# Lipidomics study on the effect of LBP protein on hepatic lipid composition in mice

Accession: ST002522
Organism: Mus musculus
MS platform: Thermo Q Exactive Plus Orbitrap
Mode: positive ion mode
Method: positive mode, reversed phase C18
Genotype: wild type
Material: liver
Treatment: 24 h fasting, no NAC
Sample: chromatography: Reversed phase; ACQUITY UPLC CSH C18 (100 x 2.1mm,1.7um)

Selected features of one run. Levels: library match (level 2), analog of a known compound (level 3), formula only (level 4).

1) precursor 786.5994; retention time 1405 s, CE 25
86.0968 30
110.9414 21
124.9999 20
144.9045 21
184.0730 999 C5H15NO4P+
301.2100 29
301.2477 37
786.5991 48 C44H85NO8P+ precursor
Annotation: Level 3: PC 36:2 | C44H84NO8P | [M+H]+.

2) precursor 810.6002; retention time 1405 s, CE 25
86.0966 54 C5H12N+
125.0002 22
184.0731 999 C5H15NO4P+
200.8545 22
810.5941 62 C46H85NO8P+ precursor
Annotation: phosphatidylcholine; PC 38:4; C46H84NO8P; [M+H]+.

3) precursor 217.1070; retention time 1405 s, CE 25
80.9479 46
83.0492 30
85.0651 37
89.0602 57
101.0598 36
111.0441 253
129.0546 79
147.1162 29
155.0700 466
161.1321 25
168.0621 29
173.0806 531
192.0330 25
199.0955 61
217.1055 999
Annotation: No annotation.

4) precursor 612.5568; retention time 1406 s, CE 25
197.2435 218
259.1755 186
301.2158 717 C20H29O2+
301.2545 411 C21H33O+
313.2731 690 C19H37O3+
339.2880 481
356.0739 252
357.0660 273
537.1381 216
577.5185 999 C37H69O4+ (loss of H2O + NH3)
Annotation: Head-group and chain ions give diacylglycerol: DG 16:0_18:1, C37H70O5, [M+NH4]+. Chain lengths come from the fragments; sn-positions and double-bond positions are open.

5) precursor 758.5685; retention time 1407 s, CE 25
86.0970 33
184.0730 999 C5H15NO4P+
299.0629 20
301.2360 26
758.5640 57 C42H81NO8P+ precursor
Annotation: [M+H]+ of PC 34:2, C42H80NO8P (rule-based lipid annotation).

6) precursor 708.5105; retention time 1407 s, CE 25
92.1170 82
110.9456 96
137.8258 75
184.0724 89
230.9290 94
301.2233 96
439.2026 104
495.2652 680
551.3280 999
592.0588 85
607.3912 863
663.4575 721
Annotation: Unknown.

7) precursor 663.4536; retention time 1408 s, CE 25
301.2269 28
341.3027 26
342.3075 20
383.1392 24
439.2024 196 C26H32O4P+
495.2653 999 C30H40O4P+
551.3276 676 C34H48O4P+
607.3908 394 C38H56O4P+ (loss of C4H8)
663.4520 115 C42H64O4P+ precursor
Annotation: Putatively Tris(2,4-di-tert-butylphenyl)phosphate (C42H63O4P, [M+H]+): CC(C)(C)c1ccc(OP(=O)(Oc2ccc(C(C)(C)C)cc2C(C)(C)C)Oc2ccc(C(C)(C)C)cc2C(C)(C)C)c(C(C)(C)C)c1 No standard was run, so an isomer is possible. Class: Organic phosphoric acids and derivatives. May be an in-source fragment of 6.

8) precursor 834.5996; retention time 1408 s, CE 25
86.0967 38
184.0730 999 C5H15NO4P+
227.0484 47
301.2264 34
520.3020 22
834.5984 81 C48H85NO8P+ precursor
Annotation: Level 3: PC 40:6 | C48H84NO8P | [M+H]+. Only the total of carbons and double bonds is known.

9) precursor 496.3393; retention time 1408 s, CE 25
89.0603 127
104.1072 638 C5H14NO+
110.9592 61
133.0862 141
174.8710 50
184.0729 999 C5H15NO4P+
283.1748 110
348.3013 52
440.2054 106
478.3293 150 C24H49NO6P+ (loss of H2O)
496.3391 390 C24H51NO7P+ precursor
Annotation: Fragments are those of a lysophosphatidylcholine. Mass fits LPC 16:0, C24H50NO7P, as [M+H]+. Branching and the place of the chain on the backbone are not determined.

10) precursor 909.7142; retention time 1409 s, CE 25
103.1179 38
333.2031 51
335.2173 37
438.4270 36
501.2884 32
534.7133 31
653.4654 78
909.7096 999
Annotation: No annotation.

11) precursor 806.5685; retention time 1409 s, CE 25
86.0968 46 C5H12N+
124.9995 23
184.0730 999 C5H15NO4P+
806.5709 37 C46H81NO8P+ precursor
Annotation: [M+H]+ of PC 38:6, C46H80NO8P. Estimated probability 0.96.

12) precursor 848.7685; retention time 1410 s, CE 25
81.0701 76 C6H9+
83.0856 57 C6H11+
85.1017 30
95.0857 88 C7H11+
109.1010 44 C8H13+
110.9439 26
123.1164 29
135.1158 29
184.0728 63
229.9760 25
239.2365 56 C16H31O+
263.2354 42
313.2720 29
549.4883 167 C35H65O4+
551.5025 394 C35H67O4+
575.5021 999 C37H67O4+
577.5161 114
603.5272 34
Annotation: Lipid: TG 50:2 (C53H98O6, [M+NH4]+). Sum composition; the individual chains are not resolved.

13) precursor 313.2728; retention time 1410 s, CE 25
81.0701 178 C6H9+
83.0857 155 C6H11+
85.1010 132 C6H13+
90.9769 54
95.0855 149 C7H11+
97.1014 117 C7H13+
109.1011 98 C8H13+
123.1168 55 C9H15+
168.0567 48
229.7489 58
271.2261 103 C16H31O3+ (loss of C3H6)
313.2731 999 C19H37O3+ precursor
Annotation: Composition C19H37O3+; not identified further. Possibly formed in the source. Estimated probability 1.00.

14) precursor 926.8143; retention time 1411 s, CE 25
81.0702 487 C6H9+
83.0864 465 C6H11+
95.0860 616 C7H11+
109.1013 356 C8H13+
121.1015 380 C9H13+
135.1170 334 C10H15+
293.2116 477 C18H29O3+
547.2717 362
577.5143 554
599.5012 631
601.5178 480 C39H69O4+
627.5328 999
629.5504 585 C41H73O4+
653.5499 437 C43H73O4+
780.2556 369
842.3033 325
Annotation: triacylglycerol; TG 56:5; C59H104O6; [M+NH4]+. Only the total of carbons and double bonds is known.

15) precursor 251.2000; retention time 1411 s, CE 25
81.0705 289 C6H9+
85.1017 154 C6H13+
93.0701 202 C7H9+
95.0860 360 C7H11+
97.0651 174 C6H9O+
99.0814 134 C6H11O+
107.0858 235 C8H11+
109.1020 141 C8H13+
113.0960 188 C7H13O+
121.1015 213 C9H13+
133.1021 162 C10H13+
135.0803 143 C9H11O+
145.1012 189
191.1796 150 C14H23+ (loss of C2H4O2)
215.1794 340 C16H23+ (loss of 2 H2O)
233.1896 347 C16H25O+ (loss of H2O)
241.9861 165
251.2009 999 C16H27O2+ precursor
Annotation: Composition C16H27O2+; not identified further. Estimated probability 1.00.

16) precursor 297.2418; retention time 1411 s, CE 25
81.0702 252 C6H9+
83.0860 221 C6H11+
93.0707 129 C7H9+
95.0860 317 C7H11+
109.1015 187 C8H13+
121.1008 232 C9H13+
135.1166 162 C10H15+
146.9664 103
243.2114 233 C18H27+ (loss of 3 H2O)
261.2217 416 C18H29O+ (loss of 2 H2O)
279.2314 999 C18H31O2+ (loss of H2O)
297.2399 119 C18H33O3+ precursor
Annotation: Composition C18H33O3+; not identified further. Estimated probability 1.00.

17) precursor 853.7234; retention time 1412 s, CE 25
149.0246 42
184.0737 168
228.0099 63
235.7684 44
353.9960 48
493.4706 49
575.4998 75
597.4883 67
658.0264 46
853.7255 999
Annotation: No annotation.

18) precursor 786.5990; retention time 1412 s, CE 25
86.0968 35
184.0730 999 C5H15NO4P+
301.2357 24
786.6074 61 C44H85NO8P+ precursor
Annotation: phosphatidylcholine; PC 36:2; C44H84NO8P; [M+H]+. Only the total of carbons and double bonds is known.

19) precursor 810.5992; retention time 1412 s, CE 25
86.0968 30
124.9999 25
184.0731 999 C5H15NO4P+
301.2369 41 C17H33O4+
810.6017 91 C46H85NO8P+ precursor
Annotation: [M+H]+ of PC 38:4, C46H84NO8P (rule-based lipid annotation).

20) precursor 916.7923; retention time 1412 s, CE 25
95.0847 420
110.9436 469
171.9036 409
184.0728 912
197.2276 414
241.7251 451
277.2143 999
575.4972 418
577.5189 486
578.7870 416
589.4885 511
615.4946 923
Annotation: Not annotated.
